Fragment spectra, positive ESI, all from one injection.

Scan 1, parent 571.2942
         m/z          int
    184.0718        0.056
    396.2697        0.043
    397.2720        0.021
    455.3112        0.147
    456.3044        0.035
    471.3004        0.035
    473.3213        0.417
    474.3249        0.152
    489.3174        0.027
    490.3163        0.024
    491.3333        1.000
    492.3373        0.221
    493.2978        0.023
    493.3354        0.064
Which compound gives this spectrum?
Ion C27H48NaO9S+, likely [M+Na]+ of C27H48O9S; structure open. Likely class: Steroids and steroid derivatives. (p = 0.95). RT 4.1 min.
Structure candidates for C27H48O9S [M+Na]+, most likely first: 0.30 5beta-scymnol sulfate, CC(CCC(O)C(CO)COS(=O)(=O)O)C1CCC2C3C(O)CC4CC(O)CCC4(C)C3CC(O)C12C; 0.70 something else
Peak assignments: 473.3213 C27H46NaO5+ (loss of H2O4S); 491.3333 C27H48NaO6+ (loss of SO3)

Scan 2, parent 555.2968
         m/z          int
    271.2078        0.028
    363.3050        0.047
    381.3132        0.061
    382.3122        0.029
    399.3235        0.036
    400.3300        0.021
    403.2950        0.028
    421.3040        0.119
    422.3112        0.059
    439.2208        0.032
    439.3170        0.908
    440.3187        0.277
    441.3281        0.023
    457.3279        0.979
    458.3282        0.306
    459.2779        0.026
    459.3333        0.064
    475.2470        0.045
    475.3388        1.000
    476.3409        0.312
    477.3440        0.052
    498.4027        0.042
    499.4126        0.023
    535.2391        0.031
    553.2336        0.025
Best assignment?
Ion formula C27H48NaO8S+; adduct and structure open. Likely class: Steroids and steroid derivatives. (p = 1.00). RT 4.3 min.
Peak assignments: 457.3279 C27H46NaO4+ (loss of H2O4S); 475.3388 C27H48NaO5+ (loss of SO3)

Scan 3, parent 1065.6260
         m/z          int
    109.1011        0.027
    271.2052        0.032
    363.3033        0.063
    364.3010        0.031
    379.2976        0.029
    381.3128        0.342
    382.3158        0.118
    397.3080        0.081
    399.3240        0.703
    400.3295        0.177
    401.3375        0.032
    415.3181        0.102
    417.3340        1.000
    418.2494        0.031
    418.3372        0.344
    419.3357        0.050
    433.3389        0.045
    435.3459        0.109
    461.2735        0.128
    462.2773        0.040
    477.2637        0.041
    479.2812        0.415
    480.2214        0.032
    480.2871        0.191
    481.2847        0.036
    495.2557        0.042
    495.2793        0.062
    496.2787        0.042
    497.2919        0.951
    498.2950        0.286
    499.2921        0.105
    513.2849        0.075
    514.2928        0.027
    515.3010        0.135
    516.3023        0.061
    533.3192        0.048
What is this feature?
Ion formula C54H97O16S2+; adduct and structure open. Likely class: Steroids and steroid derivatives. (p = 1.00). RT 4.5 min.
Structure candidates for C27H48O8S [2M+H]+, most likely first: 0.24 5b-Cyprinol sulfate, CC(CCCC(CO)COS(=O)(=O)O)C1CCC2C3C(O)CC4CC(O)CCC4(C)C3CC(O)C12C; 0.07 CC(CCCC(CO)COS(=O)(=O)O)C1CCC2C3C(O)CC4CC(O)CCC4(C)C3C(O)CC12C; 0.03 CC(CCCC(C)(O)COS(=O)(=O)O)C1CCC2C3C(O)CC4CC(O)CCC4(C)C3CC(O)C12C; 0.66 something else
Peak assignments: 363.3033 C27H39+; 381.3128 C27H41O+; 397.3080 C27H41O2+; 399.3240 C27H43O2+; 415.3181 C27H43O3+; 417.3340 C27H45O3+; 435.3459 C27H47O4+

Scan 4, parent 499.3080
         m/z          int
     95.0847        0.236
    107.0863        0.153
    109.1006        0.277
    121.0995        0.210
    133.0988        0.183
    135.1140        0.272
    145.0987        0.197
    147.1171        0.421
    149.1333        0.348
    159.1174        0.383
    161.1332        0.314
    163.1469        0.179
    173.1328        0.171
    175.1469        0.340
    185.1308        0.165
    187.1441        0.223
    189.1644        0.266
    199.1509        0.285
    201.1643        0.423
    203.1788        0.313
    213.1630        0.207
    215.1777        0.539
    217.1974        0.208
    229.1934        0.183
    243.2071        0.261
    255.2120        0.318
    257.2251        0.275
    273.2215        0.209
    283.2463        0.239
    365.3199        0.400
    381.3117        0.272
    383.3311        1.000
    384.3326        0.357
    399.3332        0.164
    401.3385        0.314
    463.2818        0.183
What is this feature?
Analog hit: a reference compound | CC(CCCC(C)(O)COS(=O)(=O)O)C1CCC2C3C(O)CC4CC(O)CCC4(C)C3CC(O)C12C | [M+H-2H2O]+ | delta +2.0157 | +H2. That gives C27H47O6S+. The formula is firmer than the structure. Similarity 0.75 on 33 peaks. RT 4.8 min.
Peak assignments: 107.0863 C8H11+; 109.1006 C8H13+; 147.1171 C11H15+; 149.1333 C11H17+; 159.1174 C12H15+; 161.1332 C12H17+; 163.1469 C12H19+; 173.1328 C13H17+; 175.1469 C13H19+; 185.1308 C14H17+; 189.1644 C14H21+; 199.1509 C12H23S+; 201.1643 C15H21+; 203.1788 C15H23+; 213.1630 C16H21+; 215.1777 C16H23+; 217.1974 C13H29S+; 229.1934 C17H25+; 257.2251 C19H29+; 273.2215 C19H29O+; 283.2463 C18H35S+; 383.3311 C24H47OS+; 401.3385 C27H45O2+ (loss of H2O4S)

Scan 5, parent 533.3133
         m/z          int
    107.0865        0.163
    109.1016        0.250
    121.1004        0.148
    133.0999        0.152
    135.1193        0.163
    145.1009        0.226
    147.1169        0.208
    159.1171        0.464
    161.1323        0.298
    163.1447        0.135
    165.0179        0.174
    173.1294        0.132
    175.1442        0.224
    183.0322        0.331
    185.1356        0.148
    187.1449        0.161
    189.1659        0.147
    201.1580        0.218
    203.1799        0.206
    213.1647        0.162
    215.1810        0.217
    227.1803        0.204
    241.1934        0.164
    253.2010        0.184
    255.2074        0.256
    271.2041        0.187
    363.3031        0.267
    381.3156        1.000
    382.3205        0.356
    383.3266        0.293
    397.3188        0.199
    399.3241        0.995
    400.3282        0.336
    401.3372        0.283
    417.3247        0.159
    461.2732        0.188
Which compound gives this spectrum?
[M+H]+ of C27H48O8S: CC(CCCC(C)(O)COS(=O)(=O)O)C1CCC2C3C(O)CC4CC(O)CCC4(C)C3CC(O)C12C, or an isomer much like it. Likely class: Steroids and steroid derivatives. (p = 0.92). RT 4.8 min.
Peak assignments: 107.0865 C8H11+; 109.1016 C8H13+; 121.1004 C9H13+; 133.0999 C10H13+; 145.1009 C11H13+; 147.1169 C11H15+; 159.1171 C12H15+; 161.1323 C12H17+; 165.0179 C8H5O4+; 183.0322 C5H11O5S+; 185.1356 C11H21S+; 189.1659 C11H25S+; 203.1799 C15H23+; 213.1647 C16H21+; 215.1810 C13H27S+; 227.1803 C17H23+; 241.1934 C18H25+; 271.2041 C19H27O+; 381.3156 C24H45OS+; 461.2732 C27H41O4S+ (loss of H8O4)

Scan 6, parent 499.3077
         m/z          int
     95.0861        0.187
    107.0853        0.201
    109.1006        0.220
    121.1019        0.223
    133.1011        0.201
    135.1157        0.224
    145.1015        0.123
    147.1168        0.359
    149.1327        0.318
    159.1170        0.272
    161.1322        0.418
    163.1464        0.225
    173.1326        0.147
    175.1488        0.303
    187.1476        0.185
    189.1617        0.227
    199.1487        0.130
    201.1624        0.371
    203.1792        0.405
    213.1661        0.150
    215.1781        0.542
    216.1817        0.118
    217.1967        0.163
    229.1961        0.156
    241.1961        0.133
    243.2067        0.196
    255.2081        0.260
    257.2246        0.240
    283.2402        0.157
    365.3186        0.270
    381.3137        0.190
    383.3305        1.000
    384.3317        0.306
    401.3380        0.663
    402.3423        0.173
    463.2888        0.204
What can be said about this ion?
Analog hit: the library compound | CC(CCCC(C)(O)COS(=O)(=O)O)C1CCC2C3C(O)CC4CC(O)CCC4(C)C3CC(O)C12C | [M+H-2H2O]+ | delta +2.0157 | +H2. Ion formula C27H47O6S+. Treat the relationship as a lead only. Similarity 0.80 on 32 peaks. RT 5.0 min.
Peak assignments: 107.0853 C8H11+; 109.1006 C8H13+; 121.1019 C9H13+; 133.1011 C10H13+; 135.1157 C10H15+; 145.1015 C11H13+; 147.1168 C11H15+; 149.1327 C11H17+; 159.1170 C12H15+; 161.1322 C12H17+; 173.1326 C13H17+; 175.1488 C13H19+; 187.1476 C14H19+; 199.1487 C15H19+; 201.1624 C15H21+; 203.1792 C15H23+; 213.1661 C13H25S+; 215.1781 C16H23+; 217.1967 C13H29S+; 229.1961 C17H25+; 241.1961 C18H25+; 257.2246 C19H29+; 283.2402 C21H31+; 401.3380 C27H45O2+ (loss of H2O4S); 463.2888 C27H43O4S+ (loss of 2 H2O)

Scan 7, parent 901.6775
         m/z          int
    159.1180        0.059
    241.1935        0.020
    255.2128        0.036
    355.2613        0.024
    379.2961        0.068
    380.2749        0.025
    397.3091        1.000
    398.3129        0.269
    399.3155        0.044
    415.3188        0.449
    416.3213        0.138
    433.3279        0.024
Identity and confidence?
Ion formula C54H93O10+; adduct and structure open. Likely class: Steroids and steroid derivatives. (p = 0.98). RT 5.3 min.
Structure candidates for C27H46O5 [2M+H]+, most likely first: 0.30 trihydroxycholestanoic acid, CC(CCCC(C)C1CCC2C3C(O)CC4CC(O)CCC4(C)C3CC(O)C12C)C(=O)O; 0.06 CCC1C(O)C2C(CC(O)C3(C)C(C(C)CC(C)C(=O)O)CCC23)C2(C)CCC(O)CC12; 0.04 CC(CCCC(C)C1CC(O)C2C3C(O)CC4CC(O)CCC4(C)C3CCC12C)C(=O)O; 0.60 something else
Peak assignments: 379.2961 C27H39O+; 397.3091 C27H41O2+; 415.3188 C27H43O3+

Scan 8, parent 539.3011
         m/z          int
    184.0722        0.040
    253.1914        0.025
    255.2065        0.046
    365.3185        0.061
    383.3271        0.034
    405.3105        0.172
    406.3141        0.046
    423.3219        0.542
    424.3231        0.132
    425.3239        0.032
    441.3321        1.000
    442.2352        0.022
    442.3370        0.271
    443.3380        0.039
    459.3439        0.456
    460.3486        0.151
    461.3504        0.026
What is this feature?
Ion C27H48NaO7S+, likely [M+Na]+ of C27H48O7S; structure open. Likely class: Steroids and steroid derivatives. (p = 0.97). RT 5.3 min.
Structure candidates for C27H48O7S [M+Na]+, most likely first: 0.07 CC(C)C(CCC(C)C1CC(O)C2C3CC(O)C4CC(O)CCC4(C)C3CCC12C)OS(=O)(=O)O; 0.03 CC(C)C(CCC(C)C1CCC2C3C(O)CC4CC(O)CCC4(C)C3CC(O)C12C)OS(=O)(=O)O (in silico); 0.90 something else
Peak assignments: 441.3321 C27H46NaO3+ (loss of H2O4S); 459.3439 C27H48NaO4+ (loss of SO3)

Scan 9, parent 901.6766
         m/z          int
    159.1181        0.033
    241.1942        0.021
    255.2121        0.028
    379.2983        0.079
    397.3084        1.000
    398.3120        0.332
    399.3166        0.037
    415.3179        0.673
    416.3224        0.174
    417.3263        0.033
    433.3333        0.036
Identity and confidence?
Ion formula C54H93O10+; adduct and structure open. Likely class: Steroids and steroid derivatives. (p = 0.98). RT 5.4 min.
Structure candidates for C27H46O5 [2M+H]+, most likely first: 0.30 trihydroxycholestanoic acid, CC(CCCC(C)C1CCC2C3C(O)CC4CC(O)CCC4(C)C3CC(O)C12C)C(=O)O; 0.06 CCC1C(O)C2C(CC(O)C3(C)C(C(C)CC(C)C(=O)O)CCC23)C2(C)CCC(O)CC12; 0.04 CC(CCCC(C)C1CC(O)C2C3C(O)CC4CC(O)CCC4(C)C3CCC12C)C(=O)O; 0.60 something else
Peak assignments: 379.2983 C27H39O+; 397.3084 C27H41O2+; 415.3179 C27H43O3+

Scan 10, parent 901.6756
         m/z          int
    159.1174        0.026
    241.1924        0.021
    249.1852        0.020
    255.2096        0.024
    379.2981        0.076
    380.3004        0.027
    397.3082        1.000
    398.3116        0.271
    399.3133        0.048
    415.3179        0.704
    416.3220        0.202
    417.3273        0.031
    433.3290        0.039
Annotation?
Ion formula C54H93O10+; adduct and structure open. Likely class: Steroids and steroid derivatives. (p = 0.98). RT 5.4 min.
Structure candidates for C27H46O5 [2M+H]+, most likely first: 0.30 trihydroxycholestanoic acid, CC(CCCC(C)C1CCC2C3C(O)CC4CC(O)CCC4(C)C3CC(O)C12C)C(=O)O; 0.06 CCC1C(O)C2C(CC(O)C3(C)C(C(C)CC(C)C(=O)O)CCC23)C2(C)CCC(O)CC12; 0.04 CC(CCCC(C)C1CC(O)C2C3C(O)CC4CC(O)CCC4(C)C3CCC12C)C(=O)O; 0.60 something else
Peak assignments: 379.2981 C27H39O+; 397.3082 C27H41O2+; 415.3179 C27H43O3+

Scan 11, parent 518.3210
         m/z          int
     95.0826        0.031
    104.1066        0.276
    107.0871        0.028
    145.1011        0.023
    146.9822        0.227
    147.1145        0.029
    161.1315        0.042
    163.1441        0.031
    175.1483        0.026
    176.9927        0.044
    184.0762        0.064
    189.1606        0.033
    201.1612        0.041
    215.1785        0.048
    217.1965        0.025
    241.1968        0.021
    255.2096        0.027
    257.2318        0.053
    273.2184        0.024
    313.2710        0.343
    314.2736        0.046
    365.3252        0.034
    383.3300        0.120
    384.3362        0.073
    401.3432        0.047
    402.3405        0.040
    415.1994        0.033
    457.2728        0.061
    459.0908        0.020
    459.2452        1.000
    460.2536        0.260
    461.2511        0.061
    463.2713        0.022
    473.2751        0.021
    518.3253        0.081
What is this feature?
[M+Na]+ of LPC 16:0, C24H50NO7P. (p = 0.92). RT 5.9 min.
Peak assignments: 104.1066 C5H14NO+; 161.1315 C12H17+; 176.9927 C3H7NaO5P+; 184.0762 C12H10NO+; 215.1785 C16H23+; 313.2710 C19H37O3+; 459.2452 C21H41NaO7P+ (loss of C3H9N); 518.3253 C24H50NNaO7P+ precursor

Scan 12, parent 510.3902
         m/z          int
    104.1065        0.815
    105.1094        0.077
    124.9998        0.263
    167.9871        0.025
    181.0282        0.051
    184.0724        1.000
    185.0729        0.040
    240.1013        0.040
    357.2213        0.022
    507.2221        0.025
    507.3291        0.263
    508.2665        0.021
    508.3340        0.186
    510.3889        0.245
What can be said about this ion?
Tentative: LPC O-18:0 (C26H56NO6P, [M+H]+). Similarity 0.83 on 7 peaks. RT 6.6 min.
Peak assignments: 104.1065 C5H14NO+; 124.9998 C2H6O4P+; 184.0724 C5H15NO4P+; 510.3889 C26H57NO6P+ precursor

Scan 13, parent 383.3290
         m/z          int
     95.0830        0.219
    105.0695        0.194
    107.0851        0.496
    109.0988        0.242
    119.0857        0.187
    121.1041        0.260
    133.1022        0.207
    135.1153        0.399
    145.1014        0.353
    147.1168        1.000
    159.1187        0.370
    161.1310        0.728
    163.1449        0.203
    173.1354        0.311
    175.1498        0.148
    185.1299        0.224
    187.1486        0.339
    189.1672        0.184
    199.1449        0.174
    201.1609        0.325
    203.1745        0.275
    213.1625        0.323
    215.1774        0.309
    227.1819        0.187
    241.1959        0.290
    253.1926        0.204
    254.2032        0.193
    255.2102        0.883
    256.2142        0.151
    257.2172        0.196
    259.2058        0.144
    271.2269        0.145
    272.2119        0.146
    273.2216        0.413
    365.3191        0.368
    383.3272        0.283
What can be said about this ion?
Ion formula C27H43O+; adduct and structure open. Likely class: Steroids and steroid derivatives. (p = 1.00). RT 6.6 min.
Peak assignments: 105.0695 C8H9+; 107.0851 C8H11+; 119.0857 C9H11+; 145.1014 C11H13+; 147.1168 C11H15+; 161.1310 C12H17+; 187.1486 C14H19+; 213.1625 C16H21+; 241.1959 C18H25+; 254.2032 C19H26+•; 255.2102 C19H27+; 259.2058 C18H27O+; 272.2119 C19H28O+•; 273.2216 C19H29O+; 365.3191 C27H41+ (loss of H2O); 383.3272 C27H43O+ precursor

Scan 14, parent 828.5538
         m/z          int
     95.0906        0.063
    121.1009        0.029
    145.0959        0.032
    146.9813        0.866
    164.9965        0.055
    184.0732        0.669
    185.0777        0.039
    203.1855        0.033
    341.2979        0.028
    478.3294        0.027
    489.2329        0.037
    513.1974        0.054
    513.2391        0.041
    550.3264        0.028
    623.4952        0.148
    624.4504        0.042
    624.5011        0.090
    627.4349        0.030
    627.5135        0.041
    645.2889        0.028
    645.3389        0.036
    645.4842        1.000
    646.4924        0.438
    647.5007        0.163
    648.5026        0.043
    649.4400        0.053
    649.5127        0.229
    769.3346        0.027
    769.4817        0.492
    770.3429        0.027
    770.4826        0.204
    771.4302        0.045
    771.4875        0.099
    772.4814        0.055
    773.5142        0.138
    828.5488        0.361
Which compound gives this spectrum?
Ion formula C46H80NNaO8P+; adduct and structure open. Likely class: Glycerophospholipids. (p = 0.98). RT 7.3 min.
Peak assignments: 513.2391 C27H39NaO6P+; 769.4817 C43H71NaO8P+ (loss of C3H9N); 773.5142 C45H74O8P+ (loss of CH6NNa); 828.5488 C46H80NNaO8P+ precursor

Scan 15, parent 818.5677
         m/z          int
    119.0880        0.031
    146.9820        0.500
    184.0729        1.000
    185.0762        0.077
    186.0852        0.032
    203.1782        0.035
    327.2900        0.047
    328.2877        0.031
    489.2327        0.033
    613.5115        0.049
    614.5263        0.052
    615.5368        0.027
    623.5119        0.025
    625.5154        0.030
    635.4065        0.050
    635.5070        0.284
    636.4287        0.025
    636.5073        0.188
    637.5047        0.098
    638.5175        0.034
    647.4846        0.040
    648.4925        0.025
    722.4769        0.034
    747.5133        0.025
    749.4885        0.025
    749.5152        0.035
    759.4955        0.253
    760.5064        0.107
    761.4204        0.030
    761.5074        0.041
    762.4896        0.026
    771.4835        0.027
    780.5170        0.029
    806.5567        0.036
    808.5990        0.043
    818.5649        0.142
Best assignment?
Ion formula C45H82NNaO8P+; adduct and structure open. Likely class: Glycerophospholipids. (p = 0.94). RT 8.4 min.
Peak assignments: 327.2900 C20H39O3+; 759.4955 C42H73NaO8P+ (loss of C3H9N); 818.5649 C45H82NNaO8P+ precursor

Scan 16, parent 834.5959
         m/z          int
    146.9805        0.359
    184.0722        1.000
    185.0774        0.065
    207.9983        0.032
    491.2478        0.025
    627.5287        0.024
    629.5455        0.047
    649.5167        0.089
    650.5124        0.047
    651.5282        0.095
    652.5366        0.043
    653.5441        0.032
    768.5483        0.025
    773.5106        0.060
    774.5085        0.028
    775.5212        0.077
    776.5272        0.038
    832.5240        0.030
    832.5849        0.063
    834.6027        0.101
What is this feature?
[M+H]+ of PC 40:6, C48H84NO8P. (p = 0.94). RT 8.7 min.
Peak assignments: 184.0722 C5H15NO4P+; 775.5212 C45H76O8P+ (loss of C3H9N); 834.6027 C48H85NO8P+ precursor

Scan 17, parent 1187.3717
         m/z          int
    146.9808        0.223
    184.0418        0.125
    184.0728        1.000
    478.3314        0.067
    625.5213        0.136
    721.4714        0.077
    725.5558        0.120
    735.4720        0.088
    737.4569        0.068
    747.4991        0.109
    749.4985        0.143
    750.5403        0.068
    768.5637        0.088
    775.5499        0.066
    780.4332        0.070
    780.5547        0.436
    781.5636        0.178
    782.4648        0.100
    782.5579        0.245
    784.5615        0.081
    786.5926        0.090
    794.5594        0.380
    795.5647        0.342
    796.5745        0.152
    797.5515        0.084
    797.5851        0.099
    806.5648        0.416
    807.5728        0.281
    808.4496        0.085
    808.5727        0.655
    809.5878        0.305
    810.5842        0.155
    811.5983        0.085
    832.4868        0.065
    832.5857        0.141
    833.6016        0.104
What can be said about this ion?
Not annotated. RT 8.9 min.

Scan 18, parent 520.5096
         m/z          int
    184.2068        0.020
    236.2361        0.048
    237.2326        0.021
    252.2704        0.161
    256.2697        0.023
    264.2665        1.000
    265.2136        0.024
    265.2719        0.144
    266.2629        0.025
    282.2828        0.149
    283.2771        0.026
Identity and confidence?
Head-group and chain ions give ceramide: Cer 18:1;O2/16:0, C34H67NO3, [M+H-H2O]+. RT 9.4 min.
Peak assignments: 236.2361 C16H30N+; 264.2665 C18H34N+

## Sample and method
Source given for the study: animalia
Mass spectrometer: maXis
Preparation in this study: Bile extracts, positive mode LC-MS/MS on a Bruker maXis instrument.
Method: positive mode LC-MS/MS, maXis
Material: bile
Study: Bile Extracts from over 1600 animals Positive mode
Keywords: Bile Acids, Animals, Bile Salts
